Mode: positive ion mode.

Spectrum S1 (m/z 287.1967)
strong (>30%): 71.0862 [C5H11+] 87.0558 [C3H7N2O+] 88.0399 [C3H6NO2+ (C11H21NO2 lost)] 133.0610 [C4H9N2O3+ (C10H18O lost)] 155.1432 [C10H19O+ (C4H8N2O3 lost)] 217.2263
medium (5-30%): 57.0707 [C4H9+] 74.0241 [C2H4NO2+] 81.0703 [C6H9+] 85.1017 [C6H13+] 95.0858 [C7H11+ (C7H16N2O4 lost)] 116.0343 [C4H6NO3+ (C10H21NO lost)] 172.1696 [C10H22NO+ (C4H5NO3 lost)] 270.1698 [C14H24NO4+ (NH3 lost)]
Which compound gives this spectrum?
C14H27N2O4+; most likely C14H26N2O4 as [M+H]+. No structure assigned. Retention 213 s.
Ranked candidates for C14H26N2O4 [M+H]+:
  Asn-C10:0, CCCCCCCCCC(=O)NC(CC(N)=O)C(=O)O (in silico): 11%
  2-amino-4-(decanoylamino)-4-oxobutanoic acid, CCCCCCCCCC(=O)NC(=O)CC(N)C(=O)O: 3%
  not listed: 86%

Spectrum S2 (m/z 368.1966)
strong (>30%): 181.1336 [C10H17N2O+ (C11H9NO2 lost)] 209.1284 [C11H17N2O2+ (C10H9NO lost)]
medium (5-30%): 68.0500 [C4H6N+] 70.0657 [C4H8N+] 74.0967 [C4H12N+] 86.0969 [C5H12N+] 153.1381 [C9H17N2+] 303.3373
weak (<5%): 58.0342 209.1617 285.9942
What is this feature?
Ion formula C21H26N3O3+; adduct and structure open. Retention 209 s.

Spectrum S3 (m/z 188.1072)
strong (>30%): 188.1065 [C12H14NO+ precursor]
medium (5-30%): 69.0341 [C4H5O+ (C8H9N lost)] 86.0605 [C4H8NO+ (C8H6 lost)] 91.0545 [C7H7+ (C5H7NO lost)] 105.0701 [C8H9+ (C4H5NO lost)] 120.0809 [C8H10N+ (C4H4O lost)] 121.0647 [C8H9O+ (C4H5N lost)] 131.0855 [C10H11+ (C2H3NO lost)] 143.0855 [C11H11+ (CH3NO lost)] 146.0602 [C9H8NO+ (C3H6 lost)] 149.0446 160.1116 [C11H14N+ (CO lost)] 167.0557 170.0962 [C12H12N+ (H2O lost)]
Annotation?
Ion formula C12H14NO+; adduct and structure open. Retention 210 s.

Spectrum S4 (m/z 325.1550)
strong (>30%): 184.0759 [C12H10NO+ (C7H11NO2 lost)] 269.0928 [C15H13N2O3+ (C4H8 lost)]
medium (5-30%): 80.9486 118.0658 [C8H8N+] 124.0397 [C6H6NO2+] 130.0654 [C9H8N+ (C10H13NO3 lost)] 156.0817 [C11H10N+ (C8H11NO3 lost)] 196.0756 [C13H10NO+ (C6H11NO2 lost)] 212.0712 [C13H10NO2+ (C6H11NO lost)] 213.1026 [C13H13N2O+ (C6H8O2 lost)] 225.1023 [C14H13N2O+ (C5H8O2 lost)] 279.1495 [C18H19N2O+ (CH2O2 lost)] 297.1602 [C18H21N2O2+ (CO lost)] 325.1519 [C19H21N2O3+ precursor]
What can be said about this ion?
Formula C19H20N2O3 ([M+H]+), rings plus double bonds: 11. No structure assigned. Retention 213 s.

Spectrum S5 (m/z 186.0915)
strong (>30%): 168.0809 [C12H10N+ (H2O lost)] 186.0915 [C12H12NO+ precursor]
medium (5-30%): 69.0341 [C4H5O+ (C8H7N lost)] 74.0969 75.1004 130.0652 [C9H8N+ (C3H4O lost)] 140.9515 143.0732 [C10H9N+•] 144.0447 [C9H6NO+ (C3H6 lost)] 144.0809 [C10H10N+ (C2H2O lost)] 158.0965 [C11H12N+ (CO lost)] 171.0684 [C11H9NO+•]
weak (<5%): 72.0816 117.0576
Identity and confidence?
C12H12NO+; most likely C12H11NO as [M+H]+. No structure assigned. Retention 213 s.

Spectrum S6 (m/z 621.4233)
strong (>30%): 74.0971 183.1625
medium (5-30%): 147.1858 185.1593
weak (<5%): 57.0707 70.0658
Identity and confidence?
No confident match or formula. Retention 211 s.

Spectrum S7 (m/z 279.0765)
strong (>30%): 205.0761 [C14H9N2+ (C2H2O3 lost)] 233.0711 [C15H9N2O+ (CH2O2 lost)] 251.0815 [C15H11N2O2+ (CO lost)] 279.0764 [C16H11N2O3+ precursor]
medium (5-30%): 136.1125
weak (<5%): 80.0498 144.0447 162.0551 205.0536
Best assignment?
C16H11N2O3+; most likely C16H10N2O3 as [M+H]+. No structure assigned. Retention 209 s.
Ranked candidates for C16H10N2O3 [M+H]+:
  1-(furan-3-yl)-9H-pyrido[3,4-b]indole-3-carboxylic acid, O=C(O)c1cc2c([nH]c3ccccc32)c(-c2ccoc2)n1: 24%
  Dehydroxymethylflazine, O=C(O)c1cc2c([nH]c3ccccc32)c(-c2ccco2)n1: 23%
  O=C(O)C(=O)c1c[nH]c2c1ccc1c3ccccc3[nH]c12: 4%
  11-oxo-5,10-dihydroindolo[3,2-b]quinoline-9-carboxylic acid, O=C(O)c1cccc2c1[nH]c1c(=O)c3ccccc3[nH]c12: 3%
  not listed: 46%

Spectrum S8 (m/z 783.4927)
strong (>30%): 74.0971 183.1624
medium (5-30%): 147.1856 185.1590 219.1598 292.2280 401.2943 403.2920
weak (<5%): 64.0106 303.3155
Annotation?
No annotation. Retention 215 s.

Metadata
Sample origin: Bacillus subtilis
Treatment: sulfamethoxazole
Project: ChemProp2-Xenobiotic Metabolism
